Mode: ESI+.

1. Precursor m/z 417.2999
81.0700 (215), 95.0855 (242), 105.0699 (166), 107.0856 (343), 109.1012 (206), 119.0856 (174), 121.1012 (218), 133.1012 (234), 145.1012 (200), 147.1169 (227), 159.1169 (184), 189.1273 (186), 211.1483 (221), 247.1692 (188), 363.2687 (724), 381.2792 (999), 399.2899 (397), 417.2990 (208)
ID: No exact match. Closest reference: 3a,7k-chenodeoxy-cholic-acid, CC(CCC(=O)O)C1CCC2C3C(=O)CC4CC(O)CCC4(C)C3CCC12C ([M+H]+ 391.2843), shifted by +26.0157 (+C2H2). So [M+H]+ of C26H40O4. The link is tentative. tR 5.0 min.
Peaks:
417.2990: precursor
399.2899: C26H39O3+ loss of H2O
381.2792: C26H37O2+ loss of 2 H2O
363.2687: C26H35O+ loss of 3 H2O
247.1692: C16H23O2+
211.1483: C16H19+
159.1169: C12H15+
147.1169: C11H15+
145.1012: C11H13+
119.0856: C9H11+
109.1012: C8H13+
107.0856: C8H11+
105.0699: C8H9+
95.0855: C7H11+
81.0700: C6H9+

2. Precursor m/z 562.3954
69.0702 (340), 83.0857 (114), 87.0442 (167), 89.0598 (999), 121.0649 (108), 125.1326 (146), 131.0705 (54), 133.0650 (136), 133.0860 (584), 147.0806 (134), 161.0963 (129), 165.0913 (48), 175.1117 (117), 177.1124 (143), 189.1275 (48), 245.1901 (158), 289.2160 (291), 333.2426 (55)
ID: C29H56NO9+; most likely C29H52O9 as [M+NH4]+. No structure assigned. tR 5.1 min.
Peaks:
289.2160: C19H29O2+
245.1901: C17H25O+
189.1275: C13H17O+
177.1124: C8H17O4+
175.1117: C12H15O+
165.0913: C10H13O2+
161.0963: C11H13O+
147.0806: C10H11O+
133.0650: C9H9O+
131.0705: C6H11O3+
125.1326: C9H17+
121.0649: C8H9O+
89.0598: C4H9O2+
87.0442: C4H7O2+
83.0857: C6H11+
69.0702: C5H9+

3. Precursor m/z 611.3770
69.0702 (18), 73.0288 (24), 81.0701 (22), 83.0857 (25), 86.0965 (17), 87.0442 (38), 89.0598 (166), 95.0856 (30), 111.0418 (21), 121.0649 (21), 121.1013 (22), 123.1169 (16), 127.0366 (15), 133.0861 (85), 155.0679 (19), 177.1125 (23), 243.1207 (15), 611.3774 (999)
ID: C31H56NaO10+; most likely C31H56O10 as [M+Na]+. No structure assigned. This ion alone may not settle the call. tR 5.1 min.
Peaks:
611.3774: precursor
243.1207: C10H20NaO5+
177.1125: C8H17O4+
155.0679: C6H12NaO3+
127.0366: C4H8NaO3+
123.1169: C9H15+
121.0649: C8H9O+
111.0418: C4H8NaO2+
95.0856: C7H11+
89.0598: C4H9O2+
87.0442: C4H7O2+
83.0857: C6H11+
81.0701: C6H9+
73.0288: C3H5O2+
69.0702: C5H9+

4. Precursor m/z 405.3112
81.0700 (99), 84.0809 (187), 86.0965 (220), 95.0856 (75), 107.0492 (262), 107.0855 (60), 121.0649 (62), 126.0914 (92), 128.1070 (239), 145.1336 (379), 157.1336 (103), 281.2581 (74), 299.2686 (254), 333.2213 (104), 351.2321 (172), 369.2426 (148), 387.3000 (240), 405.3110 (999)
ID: Ion formula probably C24H41N2O3+. tR 5.0 min.
Peaks:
405.3110: precursor
387.3000: C24H39N2O2+ loss of H2O
299.2686: C17H35N2O2+
281.2581: C17H33N2O+
157.1336: C8H17N2O+
145.1336: C7H17N2O+
128.1070: C7H14NO+
126.0914: C7H12NO+
121.0649: C8H9O+
107.0855: C8H11+
107.0492: C7H7O+
95.0856: C7H11+
86.0965: C5H12N+
84.0809: C5H10N+
81.0700: C6H9+

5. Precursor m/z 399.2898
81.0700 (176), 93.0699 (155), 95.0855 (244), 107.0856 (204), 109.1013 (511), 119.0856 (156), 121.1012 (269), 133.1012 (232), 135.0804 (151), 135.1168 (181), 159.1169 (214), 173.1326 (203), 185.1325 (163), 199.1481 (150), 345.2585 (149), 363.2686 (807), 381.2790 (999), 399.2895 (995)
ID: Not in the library, but it fragments like 9-acetyl-17-hydroxy-10,14-dimethyl-20-oxahexacyclo[11.9.0.0<2,10>.0<4,9>.0<14, 19>.0<19,21>]docosane (CC(=O)C12CCCCC1CC1C3CC4OC45CC(O)CCC5(C)C3CCC12C) offset by +12.0000 = +C. Ion C26H39O3+, neutral C26H38O3. The scaffold is a hypothesis. Possibly an in-source product of scan 1. tR 5.0 min.
Peaks:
399.2895: precursor
381.2790: C26H37O2+ loss of H2O
363.2686: C26H35O+ loss of 2 H2O
345.2585: C26H33+ loss of 3 H2O
199.1481: C15H19+
185.1325: C14H17+
173.1326: C13H17+
159.1169: C12H15+
135.1168: C10H15+
119.0856: C9H11+
109.1013: C8H13+
107.0856: C8H11+
95.0855: C7H11+
93.0699: C7H9+
81.0700: C6H9+

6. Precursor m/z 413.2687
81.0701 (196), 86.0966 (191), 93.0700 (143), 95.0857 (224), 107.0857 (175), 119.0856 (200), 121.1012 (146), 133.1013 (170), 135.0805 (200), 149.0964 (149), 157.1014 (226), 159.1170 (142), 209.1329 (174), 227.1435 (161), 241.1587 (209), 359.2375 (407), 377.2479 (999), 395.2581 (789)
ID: Precursor ion composition C26H37O4+; no structure assigned. tR 5.0 min.
Peaks:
395.2581: C26H35O3+ loss of H2O
377.2479: C26H33O2+ loss of 2 H2O
359.2375: C26H31O+ loss of 3 H2O
241.1587: C17H21O+
227.1435: C16H19O+
209.1329: C16H17+
159.1170: C12H15+
157.1014: C12H13+
149.0964: C10H13O+
135.0805: C9H11O+
119.0856: C9H11+
107.0857: C8H11+
95.0857: C7H11+
93.0700: C7H9+
81.0701: C6H9+

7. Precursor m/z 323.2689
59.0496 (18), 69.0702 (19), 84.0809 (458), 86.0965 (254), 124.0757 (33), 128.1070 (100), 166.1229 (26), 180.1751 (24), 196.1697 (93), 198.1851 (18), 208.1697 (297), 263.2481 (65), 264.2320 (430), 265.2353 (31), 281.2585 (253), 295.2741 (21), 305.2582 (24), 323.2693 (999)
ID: The ion is C19H35N2O2+. tR 5.0 min.
Peaks:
323.2693: precursor
305.2582: C19H33N2O+ loss of H2O
295.2741: C18H35N2O+ loss of CO
281.2585: C17H33N2O+ loss of C2H2O
264.2320: C17H30NO+ loss of C2H5NO
263.2481: C17H31N2+ loss of C2H4O2
208.1697: C13H22NO+
196.1697: C12H22NO+
180.1751: C12H22N+
166.1229: C10H16NO+
128.1070: C7H14NO+
124.0757: C7H10NO+
86.0965: C5H12N+
84.0809: C5H10N+
69.0702: C5H9+

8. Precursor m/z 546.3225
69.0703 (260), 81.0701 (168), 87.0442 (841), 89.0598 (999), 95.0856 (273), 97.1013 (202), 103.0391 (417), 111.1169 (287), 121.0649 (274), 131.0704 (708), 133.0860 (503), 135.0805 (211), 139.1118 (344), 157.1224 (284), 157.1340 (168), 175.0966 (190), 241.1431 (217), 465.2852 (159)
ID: C27H48NO10+; most likely C27H44O10 as [M+NH4]+. No structure assigned. tR 5.1 min.
Peaks:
465.2852: C26H41O7+ loss of CH7NO3
241.1431: C13H21O4+
175.0966: C8H15O4+
157.1224: C9H17O2+
139.1118: C9H15O+
135.0805: C9H11O+
131.0704: C6H11O3+
121.0649: C8H9O+
111.1169: C8H15+
103.0391: C4H7O3+
97.1013: C7H13+
95.0856: C7H11+
89.0598: C4H9O2+
87.0442: C4H7O2+
81.0701: C6H9+
69.0703: C5H9+

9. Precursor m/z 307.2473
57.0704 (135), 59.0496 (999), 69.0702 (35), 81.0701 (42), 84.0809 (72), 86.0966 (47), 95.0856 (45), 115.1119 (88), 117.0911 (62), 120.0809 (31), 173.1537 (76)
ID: C16H35O5+; most likely C16H34O5 as [M+H]+. No structure assigned. tR 5.1 min.
Peaks:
173.1537: C10H21O2+
117.0911: C6H13O2+
115.1119: C7H15O+
95.0856: C7H11+
81.0701: C6H9+
59.0496: C3H7O+
57.0704: C4H9+
Structure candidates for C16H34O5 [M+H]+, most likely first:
CCCCOCC(C)OCC(C)OCC(C)OCC(C)O 0.30
3-[3-[3-(3-butoxypropoxy)propoxy]propoxy]propan-1-ol, CCCCOCCCOCCCOCCCOCCCO 0.24
2-[2-[2-(2-butoxypropoxy)propoxy]propoxy]propan-1-ol, CCCCOC(C)COC(C)COC(C)COC(C)CO 0.05
something else 0.41

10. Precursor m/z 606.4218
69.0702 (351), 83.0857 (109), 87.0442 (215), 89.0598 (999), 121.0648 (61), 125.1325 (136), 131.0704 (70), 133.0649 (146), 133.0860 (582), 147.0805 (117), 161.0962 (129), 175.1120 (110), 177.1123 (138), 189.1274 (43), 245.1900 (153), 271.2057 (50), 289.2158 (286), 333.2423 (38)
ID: C31H60NO10+; most likely C31H56O10 as [M+NH4]+. No structure assigned. tR 5.1 min.
Peaks:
289.2158: C19H29O2+
271.2057: C19H27O+
245.1900: C17H25O+
189.1274: C13H17O+
177.1123: C8H17O4+
175.1120: C12H15O+
161.0962: C11H13O+
147.0805: C10H11O+
133.0649: C9H9O+
131.0704: C6H11O3+
125.1325: C9H17+
121.0648: C8H9O+
89.0598: C4H9O2+
87.0442: C4H7O2+
83.0857: C6H11+
69.0702: C5H9+

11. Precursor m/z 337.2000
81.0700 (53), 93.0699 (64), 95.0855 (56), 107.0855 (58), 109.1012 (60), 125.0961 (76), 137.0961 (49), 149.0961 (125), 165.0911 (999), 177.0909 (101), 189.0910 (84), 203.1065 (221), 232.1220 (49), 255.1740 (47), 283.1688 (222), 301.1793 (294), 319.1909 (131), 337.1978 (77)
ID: The ion is C19H29O5+. tR 4.9 min.
Peaks:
337.1978: precursor
319.1909: C19H27O4+ loss of H2O
301.1793: C19H25O3+ loss of 2 H2O
283.1688: C19H23O2+ loss of 3 H2O
255.1740: C18H23O+ loss of CH6O4
203.1065: C13H15O2+
189.0910: C12H13O2+
177.0909: C11H13O2+
165.0911: C10H13O2+
149.0961: C10H13O+
137.0961: C9H13O+
125.0961: C8H13O+
109.1012: C8H13+
107.0855: C8H11+
95.0855: C7H11+
93.0699: C7H9+
81.0700: C6H9+

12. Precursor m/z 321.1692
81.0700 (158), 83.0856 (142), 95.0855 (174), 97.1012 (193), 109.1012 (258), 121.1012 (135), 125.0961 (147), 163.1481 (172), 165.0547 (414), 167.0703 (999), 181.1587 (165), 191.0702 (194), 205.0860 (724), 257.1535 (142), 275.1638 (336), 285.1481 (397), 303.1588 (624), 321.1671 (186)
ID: Level 4: C18H24O5 | [M+H]+. tR 4.8 min.
Peaks:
321.1671: precursor
303.1588: C18H23O4+ loss of H2O
285.1481: C18H21O3+ loss of 2 H2O
275.1638: C17H23O3+ loss of CH2O2
257.1535: C17H21O2+ loss of CH2O2 + H2O
205.0860: C12H13O3+
191.0702: C11H11O3+
181.1587: C12H21O+
167.0703: C9H11O3+
165.0547: C9H9O3+
163.1481: C12H19+
125.0961: C8H13O+
109.1012: C8H13+
97.1012: C7H13+
95.0855: C7H11+
83.0856: C6H11+
81.0700: C6H9+

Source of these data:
Source: Homo sapiens
MS platform: Q Exactive
Study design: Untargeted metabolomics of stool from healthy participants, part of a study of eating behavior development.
Run details: clinical group: healthy; material: stool; extract: ethanol-water (9:1); method: C18 RP-UHPLC, Q Exactive, positive mode
Study: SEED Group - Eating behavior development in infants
Tags: Metabolomics
